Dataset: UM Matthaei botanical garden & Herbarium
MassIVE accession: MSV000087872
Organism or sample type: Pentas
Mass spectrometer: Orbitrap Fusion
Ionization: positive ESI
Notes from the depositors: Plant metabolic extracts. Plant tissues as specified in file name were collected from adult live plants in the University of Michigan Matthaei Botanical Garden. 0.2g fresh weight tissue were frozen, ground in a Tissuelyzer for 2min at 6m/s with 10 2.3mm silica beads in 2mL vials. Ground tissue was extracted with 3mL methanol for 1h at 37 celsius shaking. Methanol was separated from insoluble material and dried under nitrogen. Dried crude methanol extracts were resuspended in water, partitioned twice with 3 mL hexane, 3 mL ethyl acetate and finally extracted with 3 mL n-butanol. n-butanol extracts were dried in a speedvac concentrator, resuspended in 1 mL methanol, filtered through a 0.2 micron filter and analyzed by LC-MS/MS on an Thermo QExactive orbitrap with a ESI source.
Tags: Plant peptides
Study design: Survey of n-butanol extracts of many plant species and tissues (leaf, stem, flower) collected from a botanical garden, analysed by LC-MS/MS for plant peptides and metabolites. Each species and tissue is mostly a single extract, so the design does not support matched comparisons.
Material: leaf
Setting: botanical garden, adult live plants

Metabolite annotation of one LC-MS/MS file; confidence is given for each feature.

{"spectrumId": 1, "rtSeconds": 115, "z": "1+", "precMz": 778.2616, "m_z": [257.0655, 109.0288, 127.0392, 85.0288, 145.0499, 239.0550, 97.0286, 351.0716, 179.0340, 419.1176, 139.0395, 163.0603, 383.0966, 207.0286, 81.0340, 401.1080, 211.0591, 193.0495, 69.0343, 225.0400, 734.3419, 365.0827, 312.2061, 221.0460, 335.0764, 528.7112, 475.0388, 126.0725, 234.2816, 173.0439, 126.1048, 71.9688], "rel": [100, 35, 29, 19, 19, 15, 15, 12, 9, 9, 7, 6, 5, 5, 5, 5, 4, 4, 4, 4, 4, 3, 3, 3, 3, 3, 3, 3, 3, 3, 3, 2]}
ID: Likely formula C29H44O23 ([M+NH4]+, ion C29H48NO23+). Class: Organooxygen compounds.
Peak assignments: 419.1176 C17H23O12+; 401.1080 C17H21O11+; 383.0966 C17H19O10+; 351.0716 C16H15O9+; 257.0655 C11H13O7+; 239.0550 C11H11O6+; 225.0400 C10H9O6+; 207.0286 C10H7O5+; 193.0495 C10H9O4+; 179.0340 C9H7O4+; 163.0603 C6H11O5+; 145.0499 C6H9O4+; 139.0395 C7H7O3+; 127.0392 C6H7O3+; 109.0288 C6H5O2+; 97.0286 C5H5O2+; 85.0288 C4H5O2+; 81.0340 C5H5O+; 69.0343 C4H5O+

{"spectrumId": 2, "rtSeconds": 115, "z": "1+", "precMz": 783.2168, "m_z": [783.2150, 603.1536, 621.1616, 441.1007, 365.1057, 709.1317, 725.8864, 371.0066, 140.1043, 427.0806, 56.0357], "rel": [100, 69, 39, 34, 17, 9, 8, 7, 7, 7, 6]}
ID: Likely formula C29H44O23 ([M+Na]+, ion C29H44NaO23+). Class: Organooxygen compounds. Another ion of the same compound would help confirm this.
Peak assignments: 783.2150 C29H44NaO23+ (precursor); 621.1616 C23H34NaO18+; 603.1536 C23H32NaO17+; 441.1007 C17H22NaO12+; 371.0066 C8H12NaO15+; 365.1057 C12H22NaO11+

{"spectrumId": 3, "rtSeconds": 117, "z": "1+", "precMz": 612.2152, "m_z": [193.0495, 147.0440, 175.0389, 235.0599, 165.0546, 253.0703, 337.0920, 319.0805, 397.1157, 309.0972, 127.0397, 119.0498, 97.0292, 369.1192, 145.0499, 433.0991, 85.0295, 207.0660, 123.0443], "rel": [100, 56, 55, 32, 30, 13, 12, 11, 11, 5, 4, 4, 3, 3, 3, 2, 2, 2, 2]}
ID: Likely formula C24H34O17 ([M+NH4]+, ion C24H38NO17+).
Peak assignments: 319.0805 C16H15O7+; 309.0972 C15H17O7+; 253.0703 C12H13O6+; 235.0599 C12H11O5+; 193.0495 C10H9O4+; 175.0389 C10H7O3+; 165.0546 C9H9O3+; 147.0440 C9H7O2+; 127.0397 C6H7O3+

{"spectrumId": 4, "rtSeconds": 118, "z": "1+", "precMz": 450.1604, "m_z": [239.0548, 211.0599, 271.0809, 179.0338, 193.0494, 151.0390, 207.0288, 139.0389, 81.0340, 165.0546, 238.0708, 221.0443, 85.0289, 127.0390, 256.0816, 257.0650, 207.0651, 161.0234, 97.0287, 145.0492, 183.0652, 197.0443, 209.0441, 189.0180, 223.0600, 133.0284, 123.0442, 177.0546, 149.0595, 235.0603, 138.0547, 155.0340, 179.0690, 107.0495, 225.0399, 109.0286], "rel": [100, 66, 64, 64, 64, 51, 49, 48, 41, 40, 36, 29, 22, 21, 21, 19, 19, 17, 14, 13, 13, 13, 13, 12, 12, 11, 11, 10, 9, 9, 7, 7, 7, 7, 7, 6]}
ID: Composition C18H28NO12+; not identified further.
Peak assignments: 271.0809 C12H15O7+; 257.0650 C11H13O7+; 256.0816 C11H14NO6+; 239.0548 C11H11O6+; 238.0708 C11H12NO5+; 235.0603 C12H11O5+; 225.0399 C10H9O6+; 223.0600 C11H11O5+; 221.0443 C11H9O5+; 211.0599 C10H11O5+; 209.0441 C10H9O5+; 207.0651 C11H11O4+; 207.0288 C10H7O5+; 197.0443 C9H9O5+; 193.0494 C10H9O4+; 183.0652 C9H11O4+; 179.0338 C9H7O4+; 177.0546 C10H9O3+; 165.0546 C9H9O3+; 161.0234 C9H5O3+; 155.0340 C7H7O4+; 151.0390 C8H7O3+; 149.0595 C9H9O2+; 145.0492 C6H9O4+; 139.0389 C7H7O3+; 133.0284 C8H5O2+; 127.0390 C6H7O3+; 123.0442 C7H7O2+; 109.0286 C6H5O2+; 107.0495 C7H7O+; 97.0287 C5H5O2+; 85.0289 C4H5O2+; 81.0340 C5H5O+

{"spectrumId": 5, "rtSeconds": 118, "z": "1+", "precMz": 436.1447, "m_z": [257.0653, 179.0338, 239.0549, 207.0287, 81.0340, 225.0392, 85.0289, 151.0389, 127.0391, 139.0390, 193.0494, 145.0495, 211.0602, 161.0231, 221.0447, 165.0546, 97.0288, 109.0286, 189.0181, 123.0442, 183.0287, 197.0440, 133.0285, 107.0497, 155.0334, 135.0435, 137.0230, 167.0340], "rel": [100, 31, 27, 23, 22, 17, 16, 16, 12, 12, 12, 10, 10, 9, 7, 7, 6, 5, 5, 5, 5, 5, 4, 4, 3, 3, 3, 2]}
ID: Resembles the [M+NH4]+ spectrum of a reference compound (COC(=O)C1=COC(OC2OC(CO)C(O)C(O)C2O)C2C(C)CC(=O)C12O, m/z 422.1657); the precursor differs by +O -H2. Likely C17H22O12, observed as [M+NH4]+. The scaffold is a hypothesis.
Peak assignments: 257.0653 C11H13O7+; 239.0549 C11H11O6+; 225.0392 C10H9O6+; 221.0447 C11H9O5+; 211.0602 C10H11O5+; 207.0287 C10H7O5+; 193.0494 C10H9O4+; 179.0338 C9H7O4+; 165.0546 C9H9O3+; 161.0231 C9H5O3+; 155.0334 C7H7O4+; 151.0389 C8H7O3+; 145.0495 C6H9O4+; 137.0230 C7H5O3+; 135.0435 C8H7O2+; 133.0285 C8H5O2+; 127.0391 C6H7O3+; 123.0442 C7H7O2+; 109.0286 C6H5O2+; 107.0497 C7H7O+; 97.0288 C5H5O2+; 85.0289 C4H5O2+; 81.0340 C5H5O+

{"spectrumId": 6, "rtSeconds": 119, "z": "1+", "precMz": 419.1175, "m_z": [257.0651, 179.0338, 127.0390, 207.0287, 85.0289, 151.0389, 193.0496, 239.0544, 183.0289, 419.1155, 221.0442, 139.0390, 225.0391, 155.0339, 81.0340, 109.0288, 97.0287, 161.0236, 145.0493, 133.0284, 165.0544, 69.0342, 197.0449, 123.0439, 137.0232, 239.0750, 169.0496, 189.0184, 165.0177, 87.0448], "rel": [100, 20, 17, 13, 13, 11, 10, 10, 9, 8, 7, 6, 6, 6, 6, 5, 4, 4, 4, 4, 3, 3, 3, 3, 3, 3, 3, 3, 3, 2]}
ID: Composition C17H23O12+; not identified further.
Peak assignments: 419.1155 C17H23O12+ (precursor); 257.0651 C11H13O7+; 239.0544 C11H11O6+; 225.0391 C10H9O6+; 221.0442 C11H9O5+; 207.0287 C10H7O5+; 193.0496 C10H9O4+; 183.0289 C8H7O5+; 179.0338 C9H7O4+; 161.0236 C9H5O3+; 155.0339 C7H7O4+; 151.0389 C8H7O3+; 139.0390 C7H7O3+; 127.0390 C6H7O3+; 109.0288 C6H5O2+; 97.0287 C5H5O2+; 85.0289 C4H5O2+; 81.0340 C5H5O+

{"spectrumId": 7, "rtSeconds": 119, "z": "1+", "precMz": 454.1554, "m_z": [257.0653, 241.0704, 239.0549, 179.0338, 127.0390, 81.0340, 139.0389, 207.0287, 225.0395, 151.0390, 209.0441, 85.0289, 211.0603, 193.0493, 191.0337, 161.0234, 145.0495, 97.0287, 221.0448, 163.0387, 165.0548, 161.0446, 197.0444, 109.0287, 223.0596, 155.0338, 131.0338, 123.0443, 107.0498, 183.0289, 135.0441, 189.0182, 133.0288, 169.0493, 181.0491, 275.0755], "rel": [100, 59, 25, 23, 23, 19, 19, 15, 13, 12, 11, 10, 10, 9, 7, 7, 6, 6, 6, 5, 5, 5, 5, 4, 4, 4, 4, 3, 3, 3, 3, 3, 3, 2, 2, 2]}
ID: Likely formula C17H24O13 ([M+NH4]+, ion C17H28NO13+).
Ranked candidates for C17H24O13 [M+NH4]+: COC(=O)C1=COC(OC2OC(CO)C(O)C(O)C2O)C2C1C1OC1C2(O)C(O)O, p=16%; none of these, p=84%
Peak assignments: 257.0653 C11H13O7+; 241.0704 C11H13O6+; 239.0549 C11H11O6+; 225.0395 C10H9O6+; 221.0448 C11H9O5+; 211.0603 C10H11O5+; 209.0441 C10H9O5+; 207.0287 C10H7O5+; 197.0444 C9H9O5+; 193.0493 C10H9O4+; 191.0337 C10H7O4+; 179.0338 C9H7O4+; 165.0548 C9H9O3+; 163.0387 C9H7O3+; 161.0446 C6H9O5+; 161.0234 C9H5O3+; 151.0390 C8H7O3+; 145.0495 C6H9O4+; 139.0389 C7H7O3+; 127.0390 C6H7O3+; 97.0287 C5H5O2+; 85.0289 C4H5O2+; 81.0340 C5H5O+

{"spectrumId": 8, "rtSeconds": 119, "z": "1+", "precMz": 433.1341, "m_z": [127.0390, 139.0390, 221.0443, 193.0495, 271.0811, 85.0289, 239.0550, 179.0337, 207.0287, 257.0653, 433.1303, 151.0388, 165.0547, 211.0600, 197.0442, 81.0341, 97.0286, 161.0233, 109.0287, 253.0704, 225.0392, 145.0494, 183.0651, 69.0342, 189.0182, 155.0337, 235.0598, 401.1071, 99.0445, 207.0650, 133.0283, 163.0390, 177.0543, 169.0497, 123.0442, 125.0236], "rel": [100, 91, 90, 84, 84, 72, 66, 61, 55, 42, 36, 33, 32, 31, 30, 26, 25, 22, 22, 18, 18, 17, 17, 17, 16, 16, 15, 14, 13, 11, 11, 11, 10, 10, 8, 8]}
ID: Composition C18H25O12+; not identified further.
Ranked candidates: COC(=O)C1=COC(OC2OC(CO)C(O)C(O)C2O)C2C1C1OC1C2(O)C(O)OC as [M+H-H2O]+, p=22%; Griselinoside, COC(=O)C1=COC(OC2OC(CO)C(O)C(O)C2O)C2C(C(=O)OC)CC(=O)C12 as [M+H]+, p=10%; none of these, p=68%
Peak assignments: 433.1303 C18H25O12+ (precursor); 401.1071 C17H21O11+ (loss of CH4O); 271.0811 C12H15O7+; 257.0653 C11H13O7+; 253.0704 C12H13O6+; 239.0550 C11H11O6+; 235.0598 C12H11O5+; 225.0392 C10H9O6+; 221.0443 C11H9O5+; 211.0600 C10H11O5+; 207.0650 C11H11O4+; 207.0287 C10H7O5+; 197.0442 C9H9O5+; 193.0495 C10H9O4+; 183.0651 C9H11O4+; 179.0337 C9H7O4+; 177.0543 C10H9O3+; 169.0497 C8H9O4+; 165.0547 C9H9O3+; 163.0390 C9H7O3+; 161.0233 C9H5O3+; 155.0337 C7H7O4+; 151.0388 C8H7O3+; 145.0494 C6H9O4+; 139.0390 C7H7O3+; 133.0283 C8H5O2+; 127.0390 C6H7O3+; 125.0236 C6H5O3+; 123.0442 C7H7O2+; 109.0287 C6H5O2+; 99.0445 C5H7O2+; 97.0286 C5H5O2+; 85.0289 C4H5O2+; 81.0341 C5H5O+; 69.0342 C4H5O+

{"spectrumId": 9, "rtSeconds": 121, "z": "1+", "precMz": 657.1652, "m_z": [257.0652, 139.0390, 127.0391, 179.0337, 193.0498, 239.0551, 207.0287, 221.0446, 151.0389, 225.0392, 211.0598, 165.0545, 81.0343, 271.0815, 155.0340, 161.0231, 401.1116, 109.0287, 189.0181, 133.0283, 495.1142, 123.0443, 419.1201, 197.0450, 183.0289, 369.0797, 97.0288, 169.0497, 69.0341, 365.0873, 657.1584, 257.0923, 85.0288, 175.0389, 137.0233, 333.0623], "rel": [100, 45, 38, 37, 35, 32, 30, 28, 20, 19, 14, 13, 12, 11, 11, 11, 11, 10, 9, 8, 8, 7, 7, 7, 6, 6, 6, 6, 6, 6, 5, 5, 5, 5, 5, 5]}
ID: Best ion formula, uncertain: C28H33O18+.
Peak assignments: 495.1142 C22H23O13+; 419.1201 C17H23O12+; 365.0873 C17H17O9+; 333.0623 C16H13O8+; 271.0815 C12H15O7+; 257.0652 C11H13O7+; 239.0551 C11H11O6+; 225.0392 C10H9O6+; 221.0446 C11H9O5+; 211.0598 C10H11O5+; 207.0287 C10H7O5+; 197.0450 C9H9O5+; 193.0498 C10H9O4+; 183.0289 C8H7O5+; 179.0337 C9H7O4+; 175.0389 C10H7O3+; 169.0497 C8H9O4+; 165.0545 C9H9O3+; 161.0231 C9H5O3+; 155.0340 C7H7O4+; 151.0389 C8H7O3+; 139.0390 C7H7O3+; 137.0233 C7H5O3+; 133.0283 C8H5O2+; 127.0391 C6H7O3+; 123.0443 C7H7O2+; 109.0287 C6H5O2+; 97.0288 C5H5O2+; 85.0288 C4H5O2+; 81.0343 C5H5O+; 69.0341 C4H5O+

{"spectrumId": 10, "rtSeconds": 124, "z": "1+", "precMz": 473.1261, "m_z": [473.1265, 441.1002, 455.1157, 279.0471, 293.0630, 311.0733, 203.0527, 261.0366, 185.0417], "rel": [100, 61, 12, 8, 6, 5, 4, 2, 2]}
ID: Likely formula C18H26O13 ([M+Na]+, ion C18H26NaO13+).
Ranked candidates for C18H26O13 [M+Na]+: COC(=O)C1=COC(OC2OC(CO)C(O)C(O)C2O)C2C1C1OC1C2(O)C(O)OC, p=12%; COC(=O)C1=COC(OC2OC(CO)C(O)C(O)C2O)C2C(C(=O)OC)CC(O)C12O (in silico), p=5%; COC(=O)C1=COC(OC2OC(CO)C(O)C(O)C2O)C2C1C(O)CC2(O)C(=O)OC (in silico), p=3%; none of these, p=80%
Peak assignments: 473.1265 C18H26NaO13+ (precursor); 455.1157 C18H24NaO12+ (loss of H2O); 441.1002 C17H22NaO12+ (loss of CH4O); 311.0733 C12H16NaO8+; 293.0630 C12H14NaO7+; 279.0471 C11H12NaO7+; 203.0527 C6H12NaO6+

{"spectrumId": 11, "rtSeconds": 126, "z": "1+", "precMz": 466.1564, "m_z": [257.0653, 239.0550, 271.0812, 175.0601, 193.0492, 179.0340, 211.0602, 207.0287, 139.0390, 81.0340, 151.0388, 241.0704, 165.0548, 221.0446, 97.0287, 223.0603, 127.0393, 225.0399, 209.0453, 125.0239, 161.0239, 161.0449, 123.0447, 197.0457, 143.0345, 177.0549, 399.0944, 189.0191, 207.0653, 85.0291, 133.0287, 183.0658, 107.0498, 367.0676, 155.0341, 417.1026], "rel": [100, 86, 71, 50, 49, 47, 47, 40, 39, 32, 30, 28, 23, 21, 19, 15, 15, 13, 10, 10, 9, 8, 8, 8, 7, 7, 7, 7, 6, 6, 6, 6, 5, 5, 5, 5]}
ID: Likely formula C18H24O13 ([M+NH4]+, ion C18H28NO13+).
Peak assignments: 417.1026 C17H21O12+ (loss of CH7NO); 399.0944 C17H19O11+ (loss of CH9NO2); 367.0676 C16H15O10+ (loss of C2H13NO3); 271.0812 C12H15O7+; 257.0653 C11H13O7+; 241.0704 C11H13O6+; 239.0550 C11H11O6+; 225.0399 C10H9O6+; 223.0603 C11H11O5+; 221.0446 C11H9O5+; 211.0602 C10H11O5+; 209.0453 C10H9O5+; 207.0653 C11H11O4+; 207.0287 C10H7O5+; 197.0457 C9H9O5+; 193.0492 C10H9O4+; 183.0658 C9H11O4+; 179.0340 C9H7O4+; 177.0549 C10H9O3+; 175.0601 C7H11O5+; 165.0548 C9H9O3+; 161.0449 C6H9O5+; 161.0239 C9H5O3+; 155.0341 C7H7O4+; 151.0388 C8H7O3+; 143.0345 C6H7O4+; 139.0390 C7H7O3+; 133.0287 C8H5O2+; 127.0393 C6H7O3+; 125.0239 C6H5O3+; 123.0447 C7H7O2+; 107.0498 C7H7O+; 97.0287 C5H5O2+; 85.0291 C4H5O2+; 81.0340 C5H5O+

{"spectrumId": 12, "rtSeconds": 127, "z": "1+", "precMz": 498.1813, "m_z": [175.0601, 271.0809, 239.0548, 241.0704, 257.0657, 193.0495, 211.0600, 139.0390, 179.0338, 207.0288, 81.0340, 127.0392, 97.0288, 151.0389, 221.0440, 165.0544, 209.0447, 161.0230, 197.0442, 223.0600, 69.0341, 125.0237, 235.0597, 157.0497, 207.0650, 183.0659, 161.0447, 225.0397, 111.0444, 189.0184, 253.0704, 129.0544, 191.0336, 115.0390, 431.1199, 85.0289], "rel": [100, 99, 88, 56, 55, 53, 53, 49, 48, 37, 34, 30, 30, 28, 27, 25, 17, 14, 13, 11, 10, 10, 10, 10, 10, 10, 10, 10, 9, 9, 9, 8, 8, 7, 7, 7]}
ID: Composition C19H32NO14+; not identified further.
Peak assignments: 431.1199 C18H23O12+ (loss of CH9NO2); 271.0809 C12H15O7+; 257.0657 C11H13O7+; 253.0704 C12H13O6+; 241.0704 C11H13O6+; 239.0548 C11H11O6+; 235.0597 C12H11O5+; 225.0397 C10H9O6+; 223.0600 C11H11O5+; 221.0440 C11H9O5+; 211.0600 C10H11O5+; 209.0447 C10H9O5+; 207.0650 C11H11O4+; 207.0288 C10H7O5+; 197.0442 C9H9O5+; 193.0495 C10H9O4+; 191.0336 C10H7O4+; 183.0659 C9H11O4+; 179.0338 C9H7O4+; 175.0601 C7H11O5+; 165.0544 C9H9O3+; 161.0447 C6H9O5+; 161.0230 C9H5O3+; 157.0497 C7H9O4+; 151.0389 C8H7O3+; 139.0390 C7H7O3+; 129.0544 C6H9O3+; 127.0392 C6H7O3+; 125.0237 C6H5O3+; 115.0390 C5H7O3+; 111.0444 C6H7O2+; 97.0288 C5H5O2+; 85.0289 C4H5O2+; 81.0340 C5H5O+; 69.0341 C4H5O+

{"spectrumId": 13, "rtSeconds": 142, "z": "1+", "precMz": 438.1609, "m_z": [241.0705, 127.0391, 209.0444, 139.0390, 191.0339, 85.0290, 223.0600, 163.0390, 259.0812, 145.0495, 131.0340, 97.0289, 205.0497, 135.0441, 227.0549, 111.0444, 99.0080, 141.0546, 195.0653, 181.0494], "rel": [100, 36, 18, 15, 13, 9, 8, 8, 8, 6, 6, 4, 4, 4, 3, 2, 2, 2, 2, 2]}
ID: Level 3: related to the [M+NH4]+ ion of Morroniside, COC(=O)C1=COC(OC2OC(CO)C(O)C(O)C2O)C2C(C)OC(O)CC12, with +O -H2 (+13.9793 Da). Likely C17H24O12, observed as [M+NH4]+. The scaffold is a hypothesis.
Peak assignments: 241.0705 C11H13O6+; 223.0600 C11H11O5+; 209.0444 C10H9O5+; 205.0497 C11H9O4+; 195.0653 C10H11O4+; 191.0339 C10H7O4+; 181.0494 C9H9O4+; 163.0390 C9H7O3+; 141.0546 C7H9O3+; 139.0390 C7H7O3+; 131.0340 C5H7O4+; 127.0391 C6H7O3+

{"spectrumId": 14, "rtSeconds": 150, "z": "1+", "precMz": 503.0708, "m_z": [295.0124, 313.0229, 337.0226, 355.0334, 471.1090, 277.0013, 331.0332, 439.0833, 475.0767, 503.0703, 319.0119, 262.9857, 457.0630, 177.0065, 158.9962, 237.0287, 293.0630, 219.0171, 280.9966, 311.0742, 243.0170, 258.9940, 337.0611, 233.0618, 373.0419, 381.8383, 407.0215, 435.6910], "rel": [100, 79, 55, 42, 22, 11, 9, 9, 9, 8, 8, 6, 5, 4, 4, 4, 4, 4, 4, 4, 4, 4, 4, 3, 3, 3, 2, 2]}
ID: No annotation.

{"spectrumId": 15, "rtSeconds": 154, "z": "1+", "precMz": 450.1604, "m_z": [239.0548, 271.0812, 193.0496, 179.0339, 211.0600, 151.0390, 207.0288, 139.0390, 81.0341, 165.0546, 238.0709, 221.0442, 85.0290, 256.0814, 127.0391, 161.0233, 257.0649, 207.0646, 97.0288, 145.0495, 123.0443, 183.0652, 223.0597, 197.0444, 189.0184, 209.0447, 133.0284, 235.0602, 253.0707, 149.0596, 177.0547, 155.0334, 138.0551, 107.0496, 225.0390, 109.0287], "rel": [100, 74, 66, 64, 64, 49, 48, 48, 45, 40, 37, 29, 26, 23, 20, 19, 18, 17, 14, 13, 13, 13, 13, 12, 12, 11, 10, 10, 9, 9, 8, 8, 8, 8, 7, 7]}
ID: Composition C18H28NO12+; not identified further.
Peak assignments: 271.0812 C12H15O7+; 257.0649 C11H13O7+; 256.0814 C11H14NO6+; 253.0707 C12H13O6+; 239.0548 C11H11O6+; 238.0709 C11H12NO5+; 235.0602 C12H11O5+; 225.0390 C10H9O6+; 223.0597 C11H11O5+; 221.0442 C11H9O5+; 211.0600 C10H11O5+; 209.0447 C10H9O5+; 207.0646 C11H11O4+; 207.0288 C10H7O5+; 197.0444 C9H9O5+; 193.0496 C10H9O4+; 183.0652 C9H11O4+; 179.0339 C9H7O4+; 177.0547 C10H9O3+; 165.0546 C9H9O3+; 161.0233 C9H5O3+; 155.0334 C7H7O4+; 151.0390 C8H7O3+; 149.0596 C9H9O2+; 145.0495 C6H9O4+; 139.0390 C7H7O3+; 133.0284 C8H5O2+; 127.0391 C6H7O3+; 123.0443 C7H7O2+; 109.0287 C6H5O2+; 107.0496 C7H7O+; 97.0288 C5H5O2+; 85.0290 C4H5O2+; 81.0341 C5H5O+

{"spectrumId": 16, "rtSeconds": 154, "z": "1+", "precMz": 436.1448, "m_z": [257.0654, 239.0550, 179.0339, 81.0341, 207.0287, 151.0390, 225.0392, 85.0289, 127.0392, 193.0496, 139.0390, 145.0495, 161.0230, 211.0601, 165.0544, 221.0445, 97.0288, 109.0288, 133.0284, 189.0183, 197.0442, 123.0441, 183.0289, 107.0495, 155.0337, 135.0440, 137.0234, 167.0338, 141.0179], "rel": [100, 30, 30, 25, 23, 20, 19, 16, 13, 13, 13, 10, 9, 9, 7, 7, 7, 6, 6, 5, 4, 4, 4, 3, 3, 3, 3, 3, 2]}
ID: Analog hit: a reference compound | COC(=O)C1=COC(OC2OC(CO)C(O)C(O)C2O)C2C(C)CC(=O)C12O | [M+NH4]+ | delta +13.9793 | +O -H2. Formula C17H22O12, [M+NH4]+. The link is tentative.
Peak assignments: 257.0654 C11H13O7+; 239.0550 C11H11O6+; 225.0392 C10H9O6+; 221.0445 C11H9O5+; 211.0601 C10H11O5+; 207.0287 C10H7O5+; 193.0496 C10H9O4+; 179.0339 C9H7O4+; 165.0544 C9H9O3+; 161.0230 C9H5O3+; 155.0337 C7H7O4+; 151.0390 C8H7O3+; 145.0495 C6H9O4+; 141.0179 C6H5O4+; 137.0234 C7H5O3+; 135.0440 C8H7O2+; 133.0284 C8H5O2+; 127.0392 C6H7O3+; 123.0441 C7H7O2+; 109.0288 C6H5O2+; 107.0495 C7H7O+; 97.0288 C5H5O2+; 85.0289 C4H5O2+; 81.0341 C5H5O+

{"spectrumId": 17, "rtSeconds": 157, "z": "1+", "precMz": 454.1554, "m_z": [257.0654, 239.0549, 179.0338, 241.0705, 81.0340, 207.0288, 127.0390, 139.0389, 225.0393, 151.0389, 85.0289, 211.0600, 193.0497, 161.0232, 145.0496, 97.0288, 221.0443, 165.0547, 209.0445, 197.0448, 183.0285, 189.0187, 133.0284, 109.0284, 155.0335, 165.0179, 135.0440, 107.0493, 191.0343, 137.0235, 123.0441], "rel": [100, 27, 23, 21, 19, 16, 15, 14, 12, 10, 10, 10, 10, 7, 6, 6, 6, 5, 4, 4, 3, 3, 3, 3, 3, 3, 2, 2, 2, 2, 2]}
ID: Likely formula C17H24O13 ([M+NH4]+, ion C17H28NO13+).
Ranked candidates for C17H24O13 [M+NH4]+: COC(=O)C1=COC(OC2OC(CO)C(O)C(O)C2O)C2C1C1OC1C2(O)C(O)O, p=16%; none of these, p=84%
Peak assignments: 257.0654 C11H13O7+; 241.0705 C11H13O6+; 239.0549 C11H11O6+; 225.0393 C10H9O6+; 221.0443 C11H9O5+; 211.0600 C10H11O5+; 209.0445 C10H9O5+; 207.0288 C10H7O5+; 193.0497 C10H9O4+; 179.0338 C9H7O4+; 165.0547 C9H9O3+; 161.0232 C9H5O3+; 151.0389 C8H7O3+; 145.0496 C6H9O4+; 139.0389 C7H7O3+; 127.0390 C6H7O3+; 97.0288 C5H5O2+; 85.0289 C4H5O2+; 81.0340 C5H5O+

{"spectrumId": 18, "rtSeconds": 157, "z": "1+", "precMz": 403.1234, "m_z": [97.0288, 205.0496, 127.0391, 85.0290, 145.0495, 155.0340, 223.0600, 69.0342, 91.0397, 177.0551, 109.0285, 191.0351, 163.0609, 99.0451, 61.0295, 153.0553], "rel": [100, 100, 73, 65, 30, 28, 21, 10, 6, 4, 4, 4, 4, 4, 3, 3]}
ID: Best ion formula, uncertain: C17H23O11+.
Peak assignments: 223.0600 C11H11O5+; 205.0496 C11H9O4+; 177.0551 C10H9O3+; 155.0340 C7H7O4+; 145.0495 C6H9O4+; 127.0391 C6H7O3+; 109.0285 C6H5O2+; 97.0288 C5H5O2+; 91.0397 C3H7O3+; 85.0290 C4H5O2+; 69.0342 C4H5O+
